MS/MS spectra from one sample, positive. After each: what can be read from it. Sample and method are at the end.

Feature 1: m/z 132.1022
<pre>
[86.0968, 100] [C5H12N+ loss of CH2O2]
[132.1021, 33] [precursor]
[90.0553, 5] [C3H8NO2+ loss of C3H6]
</pre>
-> C6H14NO2+; most likely C6H13NO2 as [M+H]+. No structure assigned. Class: Carboxylic acids and derivatives. (p = 0.99). Retention time: 0.3 min.
Chance of each structure for C6H13NO2 [M+H]+: 2-(propylamino)propanoic acid, CCCNC(C)C(=O)O 10%; Leucine, CC(C)CC(N)C(=O)O 9%; something else 81%

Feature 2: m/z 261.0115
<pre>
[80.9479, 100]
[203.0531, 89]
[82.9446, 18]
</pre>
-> Not annotated. Retention time: 0.3 min.

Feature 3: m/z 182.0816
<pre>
[165.0552, 100] [C9H9O3+ loss of NH3]
[136.0761, 83] [C8H10NO+ loss of CH2O2]
[182.0831, 37] [precursor]
[123.0442, 29] [C7H7O2+ loss of C2H5NO]
[147.0456, 21]
[119.0496, 17] [C8H7O+ loss of CH5NO2]
[137.0809, 5]
[148.0509, 4]
[166.0561, 4]
</pre>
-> Level 2: Tyrosine | C9H11NO3 | [M+H]+ | NC(Cc1ccc(O)cc1)C(=O)O Regioisomers cannot be ruled out by MS2. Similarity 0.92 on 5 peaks. Retention time: 0.4 min.

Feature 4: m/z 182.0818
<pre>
[136.0756, 100] [C8H10NO+ loss of CH2O2]
[165.0554, 89] [C9H9O3+ loss of NH3]
[182.0820, 76] [precursor]
[123.0436, 53] [C7H7O2+ loss of C2H5NO]
[119.0496, 17] [C8H7O+ loss of CH5NO2]
[91.0541, 15] [C7H7+ loss of C2H5NO3]
[147.0451, 15] [C9H7O2+ loss of H2O + NH3]
[159.9710, 9]
[124.0464, 7]
[137.0796, 5]
[88.9331, 5]
[141.9617, 4]
[148.0508, 3]
[97.9701, 3]
</pre>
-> [M+H]+, C9H11NO3, NC(Cc1ccc(O)cc1)C(=O)O, Tyrosine [level 2]. Class: Organic acids and derivatives > Carboxylic acids and derivatives. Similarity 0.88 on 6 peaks. Retention time: 0.4 min.

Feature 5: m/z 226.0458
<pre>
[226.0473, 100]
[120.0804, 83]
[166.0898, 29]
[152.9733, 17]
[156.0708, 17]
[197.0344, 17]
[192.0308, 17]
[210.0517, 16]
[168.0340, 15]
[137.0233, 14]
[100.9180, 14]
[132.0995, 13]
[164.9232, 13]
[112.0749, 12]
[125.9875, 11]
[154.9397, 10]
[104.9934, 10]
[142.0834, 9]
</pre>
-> Unassigned. Retention time: 0.5 min.

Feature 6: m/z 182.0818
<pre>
[136.0760, 100] [C8H10NO+ loss of CH2O2]
[165.0556, 63] [C9H9O3+ loss of NH3]
[182.0808, 28] [precursor]
[123.0443, 23] [C7H7O2+ loss of C2H5NO]
[119.0486, 19] [C8H7O+ loss of CH5NO2]
[147.0428, 11]
[91.0541, 7] [C7H7+ loss of C2H5NO3]
[141.9595, 4]
[137.0792, 4]
[159.9706, 4]
</pre>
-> Level 2: Tyrosine | C9H11NO3 | [M+H]+ | NC(Cc1ccc(O)cc1)C(=O)O. Belongs to Organic acids and derivatives > Carboxylic acids and derivatives. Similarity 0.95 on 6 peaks. Retention time: 0.6 min.

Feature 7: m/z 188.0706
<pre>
[188.0709, 100] [precursor]
[146.0603, 69] [C9H8NO+ loss of C2H2O]
[144.0831, 22]
[118.0657, 22] [C8H8N+ loss of C3H2O2]
[84.9587, 16]
[147.0609, 12]
[83.0201, 8]
[159.9610, 7]
[114.9266, 7]
[100.9889, 6]
[117.0510, 6]
[119.0665, 6]
[170.0618, 6]
[106.9462, 6]
[118.9528, 6]
[115.0567, 6]
[116.0245, 5]
[128.9514, 5]
</pre>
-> Composition C11H10NO2+; not identified further. (p = 1.00). Retention time: 0.6 min.

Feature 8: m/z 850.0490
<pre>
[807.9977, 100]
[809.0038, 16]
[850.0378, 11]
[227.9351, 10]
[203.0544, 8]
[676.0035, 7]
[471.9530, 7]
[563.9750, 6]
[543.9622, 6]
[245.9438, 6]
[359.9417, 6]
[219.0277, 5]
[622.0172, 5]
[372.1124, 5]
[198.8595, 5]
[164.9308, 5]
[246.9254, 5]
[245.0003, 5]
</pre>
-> Unassigned. Retention time: 0.7 min.

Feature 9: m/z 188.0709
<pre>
[188.0716, 100] [precursor]
[146.0606, 99] [C9H8NO+ loss of C2H2O]
[118.0649, 34] [C8H8N+ loss of C3H2O2]
[143.0731, 16] [C10H9N+•]
[83.0197, 12]
[119.0679, 12]
[142.0704, 12]
[144.0886, 10]
[124.9905, 9]
[129.0730, 8]
[145.9155, 8]
[84.9609, 7]
[145.0816, 7]
[142.0494, 7]
[143.0006, 6]
[179.0227, 6]
[84.0837, 5]
[141.9563, 5]
</pre>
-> Composition C11H10NO2+; not identified further. (p = 1.00). Retention time: 0.7 min.

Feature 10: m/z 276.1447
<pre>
[276.1462, 100] [precursor]
[258.1334, 47] [C12H20NO5+ loss of H2O]
[230.1381, 28] [C11H20NO4+ loss of CH2O2]
[132.1030, 24] [C6H14NO2+ loss of C6H8O4]
[212.1285, 15] [C11H18NO3+ loss of CH2O2 + H2O]
[143.0546, 13]
[259.1415, 9]
[86.0973, 9] [C5H12N+ loss of C7H10O6]
[87.0340, 6]
[273.0444, 6]
[232.1430, 6]
[218.9007, 6]
[87.0980, 6]
[231.1427, 6]
[243.1370, 6]
[150.9724, 5]
[147.0840, 5]
[96.9214, 5]
</pre>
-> Composition C12H22NO6+; not identified further. Class: Carboxylic acids and derivatives. (p = 0.91). Retention time: 0.8 min.

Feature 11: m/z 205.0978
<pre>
[188.0714, 100] [C11H10NO2+ loss of NH3]
[146.0607, 37] [C9H8NO+ loss of C2H5NO]
[189.0732, 14]
[144.0826, 11]
[118.0657, 10] [C8H8N+ loss of C3H5NO2]
[159.0924, 10] [C10H11N2+ loss of CH2O2]
[205.0974, 8] [precursor]
[132.0793, 5]
[143.0721, 5]
[147.0645, 5]
[170.0590, 3]
</pre>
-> C11H12N2O2, seen as [M+H]+. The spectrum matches Tryptophan, NC(Cc1c[nH]c2ccccc12)C(=O)O (MSI level 2). Alternative with the same formula: O=C(O)CNCc1c[nH]c2ccccc12. Compound class: Organoheterocyclic compounds > Indoles and derivatives. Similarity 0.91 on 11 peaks. Retention time: 1.0 min.

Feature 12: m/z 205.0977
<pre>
[188.0714, 100] [C11H10NO2+ loss of NH3]
[146.0602, 31] [C9H8NO+ loss of C2H5NO]
[205.0986, 12] [precursor]
[118.0655, 8] [C8H8N+ loss of C3H5NO2]
[189.0733, 7]
[159.0911, 6] [C10H11N2+ loss of CH2O2]
[144.0821, 5]
[132.0801, 4] [C9H10N+ loss of C2H3NO2]
</pre>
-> Tryptophan, C11H12N2O2, [M+H]+, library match (level 2). SMILES NC(Cc1c[nH]c2ccccc12)C(=O)O The isomer O=C(O)CNCc1c[nH]c2ccccc12 fits about as well. Class: Organoheterocyclic compounds > Indoles and derivatives. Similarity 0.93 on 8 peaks. Retention time: 1.0 min.

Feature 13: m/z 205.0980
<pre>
[188.0710, 100] [C11H10NO2+ loss of NH3]
[146.0605, 36] [C9H8NO+ loss of C2H5NO]
[118.0658, 14] [C8H8N+ loss of C3H5NO2]
[205.0966, 10] [precursor]
[189.0761, 9]
[132.0809, 8] [C9H10N+ loss of C2H3NO2]
[144.0804, 6] [C10H10N+ loss of CH3NO2]
[159.0926, 6] [C10H11N2+ loss of CH2O2]
[143.0734, 5]
[130.0657, 3] [C9H8N+ loss of C2H5NO2]
[84.9610, 3]
[147.0632, 3]
</pre>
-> [M+H]+, C11H12N2O2, NC(Cc1c[nH]c2ccccc12)C(=O)O, Tryptophan [level 2] The spectrum does not separate it from O=C(O)CNCc1c[nH]c2ccccc12. Class: Organoheterocyclic compounds / Indoles and derivatives. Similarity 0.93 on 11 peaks. Retention time: 1.1 min.

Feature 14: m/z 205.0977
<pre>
[188.0711, 100] [C11H10NO2+ loss of NH3]
[146.0607, 45] [C9H8NO+ loss of C2H5NO]
[144.0811, 13] [C10H10N+ loss of CH3NO2]
[118.0648, 11] [C8H8N+ loss of C3H5NO2]
[205.0973, 10] [precursor]
[189.0754, 8]
[159.0933, 7]
[170.0591, 6]
[132.0816, 5] [C9H10N+ loss of C2H3NO2]
[143.0735, 5]
[147.0629, 5]
[142.0671, 3]
</pre>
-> Putatively Tryptophan (C11H12N2O2, [M+H]+): NC(Cc1c[nH]c2ccccc12)C(=O)O The spectrum does not separate it from O=C(O)CNCc1c[nH]c2ccccc12. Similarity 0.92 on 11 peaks. Retention time: 1.1 min.

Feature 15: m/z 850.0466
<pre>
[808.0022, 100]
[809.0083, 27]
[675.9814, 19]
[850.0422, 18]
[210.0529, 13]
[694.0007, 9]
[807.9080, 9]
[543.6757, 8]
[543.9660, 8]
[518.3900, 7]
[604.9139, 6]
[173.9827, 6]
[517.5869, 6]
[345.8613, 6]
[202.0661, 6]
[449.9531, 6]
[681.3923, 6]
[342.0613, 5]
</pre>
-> Unassigned. Retention time: 1.2 min.

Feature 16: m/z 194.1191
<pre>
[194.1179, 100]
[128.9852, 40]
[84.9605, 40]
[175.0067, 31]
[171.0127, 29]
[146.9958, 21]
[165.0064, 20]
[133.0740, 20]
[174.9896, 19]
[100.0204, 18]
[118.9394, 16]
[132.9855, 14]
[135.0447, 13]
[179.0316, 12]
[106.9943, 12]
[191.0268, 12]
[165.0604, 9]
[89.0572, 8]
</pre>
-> Unassigned. Retention time: 1.3 min.

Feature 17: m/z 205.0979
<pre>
[188.0712, 100] [C11H10NO2+ loss of NH3]
[146.0606, 32] [C9H8NO+ loss of C2H5NO]
[205.0965, 11] [precursor]
[144.0814, 8] [C10H10N+ loss of CH3NO2]
[189.0750, 7]
[118.0650, 6] [C8H8N+ loss of C3H5NO2]
[159.0914, 6] [C10H11N2+ loss of CH2O2]
[132.0808, 6] [C9H10N+ loss of C2H3NO2]
[147.0640, 5]
[170.0594, 4] [C11H8NO+ loss of H2O + NH3]
</pre>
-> C11H12N2O2, seen as [M+H]+. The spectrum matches Tryptophan, c1ccc2c(CC(N)C(=O)O)c[nH]c2c1 (MSI level 2). Ambiguous: O=C(O)CNCc1c[nH]c2ccccc12 fits too. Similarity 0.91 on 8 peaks. Retention time: 1.6 min.

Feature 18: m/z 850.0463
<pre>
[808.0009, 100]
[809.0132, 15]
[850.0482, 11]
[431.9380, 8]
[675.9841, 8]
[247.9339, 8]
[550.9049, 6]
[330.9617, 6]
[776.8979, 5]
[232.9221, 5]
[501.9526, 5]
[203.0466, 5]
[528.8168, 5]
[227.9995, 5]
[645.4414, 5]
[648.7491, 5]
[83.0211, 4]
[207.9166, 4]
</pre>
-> No confident match or formula. Retention time: 1.8 min.

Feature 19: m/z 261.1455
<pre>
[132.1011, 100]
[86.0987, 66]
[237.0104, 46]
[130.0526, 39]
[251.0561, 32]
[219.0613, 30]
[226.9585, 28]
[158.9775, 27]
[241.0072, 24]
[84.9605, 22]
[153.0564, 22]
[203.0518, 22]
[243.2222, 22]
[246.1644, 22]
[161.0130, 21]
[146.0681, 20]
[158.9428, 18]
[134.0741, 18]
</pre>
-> No annotation. Retention time: 1.8 min.

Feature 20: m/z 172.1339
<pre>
[172.1338, 100] [precursor]
[154.1233, 43] [C9H16NO+ loss of H2O]
[137.0972, 14] [C9H13O+ loss of H2O + NH3]
[119.0860, 5] [C9H11+ loss of 2 H2O + NH3]
[95.0857, 4] [C7H11+ loss of C2H7NO2]
[155.1070, 3] [C9H15O2+ loss of NH3]
[155.1224, 2]
[109.1010, 1] [C8H13+ loss of CH5NO2]
</pre>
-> gabapentin, C9H17NO2, [M+H]+, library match (level 2). SMILES NCC1(CC(=O)O)CCCCC1. Belongs to Organic acids and derivatives > Carboxylic acids and derivatives. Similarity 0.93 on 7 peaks. Retention time: 1.9 min.

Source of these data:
Species: Homo sapiens
Acquired on: maXis 4G
Preparation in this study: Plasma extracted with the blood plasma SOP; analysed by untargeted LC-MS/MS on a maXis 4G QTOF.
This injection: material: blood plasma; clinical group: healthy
Project: Nobel twin study blood plasma
Repository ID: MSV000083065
